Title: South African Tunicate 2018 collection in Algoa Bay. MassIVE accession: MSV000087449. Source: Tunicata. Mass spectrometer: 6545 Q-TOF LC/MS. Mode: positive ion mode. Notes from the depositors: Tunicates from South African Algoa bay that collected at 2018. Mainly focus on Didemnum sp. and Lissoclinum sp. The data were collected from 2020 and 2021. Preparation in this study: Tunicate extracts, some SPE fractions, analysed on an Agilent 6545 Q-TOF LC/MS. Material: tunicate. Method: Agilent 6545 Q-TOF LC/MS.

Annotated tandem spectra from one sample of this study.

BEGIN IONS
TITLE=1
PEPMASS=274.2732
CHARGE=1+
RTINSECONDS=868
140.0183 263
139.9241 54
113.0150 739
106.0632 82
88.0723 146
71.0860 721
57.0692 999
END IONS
Assigned ions: 71.0860 C5H11+, 57.0692 C4H9+. Composition C16H36NO2+; not identified further.

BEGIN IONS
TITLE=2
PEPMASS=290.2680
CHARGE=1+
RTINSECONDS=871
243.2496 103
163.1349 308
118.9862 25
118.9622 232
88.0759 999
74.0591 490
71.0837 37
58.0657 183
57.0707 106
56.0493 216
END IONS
Fragments: 88.0759 C4H10NO+, 74.0591 C3H8NO+. Composition C16H36NO3+; not identified further.

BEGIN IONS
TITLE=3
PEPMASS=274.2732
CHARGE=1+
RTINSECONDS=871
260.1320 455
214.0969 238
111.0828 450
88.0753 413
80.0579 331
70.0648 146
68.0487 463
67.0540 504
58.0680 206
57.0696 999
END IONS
Likely formula C16H35NO2 ([M+H]+, ion C16H36NO2+).
Candidates, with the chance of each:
  Lauryldiethanolamine, CCCCCCCCCCCCN(CCO)CCO as [M+H]+, p=30%
  Palmitic acid, CCCCCCCCCCCCCCCC(=O)O as [M+NH4]+, p=10%
  none of these, p=60%

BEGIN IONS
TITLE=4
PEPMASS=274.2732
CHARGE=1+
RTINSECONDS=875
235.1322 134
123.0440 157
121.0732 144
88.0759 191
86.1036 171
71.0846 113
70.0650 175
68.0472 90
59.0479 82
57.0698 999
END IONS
Fragment formulas: 88.0759 C4H10NO+, 70.0650 C4H8N+, 57.0698 C4H9+. Composition C16H36NO2+; not identified further.
Candidates, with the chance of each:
  Lauryldiethanolamine, CCCCCCCCCCCCN(CCO)CCO as [M+H]+, p=16%
  2-[2-ethyldecyl(2-hydroxyethyl)amino]ethanol, CCCCCCCCC(CC)CN(CCO)CCO as [M+H]+, p=5%
  Palmitic acid, CCCCCCCCCCCCCCCC(=O)O as [M+NH4]+, p=4%
  none of these, p=75%

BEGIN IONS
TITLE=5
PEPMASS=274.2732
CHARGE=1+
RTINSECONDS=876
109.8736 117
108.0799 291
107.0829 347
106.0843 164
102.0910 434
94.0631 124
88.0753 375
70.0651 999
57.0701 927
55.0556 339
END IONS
Fragments: 102.0910 C5H12NO+, 70.0651 C4H8N+, 57.0701 C4H9+. Composition C16H36NO2+; not identified further.
Candidates, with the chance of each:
  Lauryldiethanolamine, CCCCCCCCCCCCN(CCO)CCO as [M+H]+, p=16%
  2-[2-ethyldecyl(2-hydroxyethyl)amino]ethanol, CCCCCCCCC(CC)CN(CCO)CCO as [M+H]+, p=5%
  Palmitic acid, CCCCCCCCCCCCCCCC(=O)O as [M+NH4]+, p=4%
  none of these, p=75%

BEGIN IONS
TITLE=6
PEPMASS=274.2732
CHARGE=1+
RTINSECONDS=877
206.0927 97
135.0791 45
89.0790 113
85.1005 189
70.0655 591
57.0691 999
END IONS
Fragments: 70.0655 C4H8N+, 57.0691 C4H9+. Likely formula C16H35NO2 ([M+H]+, ion C16H36NO2+).
Candidates, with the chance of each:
  Lauryldiethanolamine, CCCCCCCCCCCCN(CCO)CCO as [M+H]+, p=45%
  Ethyl myristate, CCCCCCCCCCCCCC(=O)OCC as [M+NH4]+, p=3%
  none of these, p=52%

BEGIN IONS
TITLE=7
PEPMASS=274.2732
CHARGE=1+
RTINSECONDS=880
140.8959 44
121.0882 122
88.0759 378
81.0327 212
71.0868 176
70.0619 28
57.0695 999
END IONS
Peaks explained: 88.0759 C4H10NO+, 57.0695 C4H9+. Composition C16H36NO2+; not identified further.
Candidates, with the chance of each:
  Lauryldiethanolamine, CCCCCCCCCCCCN(CCO)CCO as [M+H]+, p=16%
  2-[2-ethyldecyl(2-hydroxyethyl)amino]ethanol, CCCCCCCCC(CC)CN(CCO)CCO as [M+H]+, p=5%
  Palmitic acid, CCCCCCCCCCCCCCCC(=O)O as [M+NH4]+, p=4%
  none of these, p=75%

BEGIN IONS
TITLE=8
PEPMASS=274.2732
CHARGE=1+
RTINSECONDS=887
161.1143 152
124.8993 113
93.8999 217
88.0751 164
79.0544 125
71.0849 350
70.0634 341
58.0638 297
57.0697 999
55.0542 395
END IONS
Peaks explained: 88.0751 C4H10NO+, 71.0849 C5H11+, 57.0697 C4H9+, 55.0542 C4H7+. Likely formula C16H35NO2 ([M+H]+, ion C16H36NO2+).
Candidates, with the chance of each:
  Lauryldiethanolamine, CCCCCCCCCCCCN(CCO)CCO as [M+H]+, p=44%
  Palmitic acid, CCCCCCCCCCCCCCCC(=O)O as [M+NH4]+, p=9%
  none of these, p=47%

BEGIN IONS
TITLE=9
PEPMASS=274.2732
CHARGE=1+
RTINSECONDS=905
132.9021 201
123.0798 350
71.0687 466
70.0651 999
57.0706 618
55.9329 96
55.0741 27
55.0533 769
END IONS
Composition C16H36NO2+; not identified further.
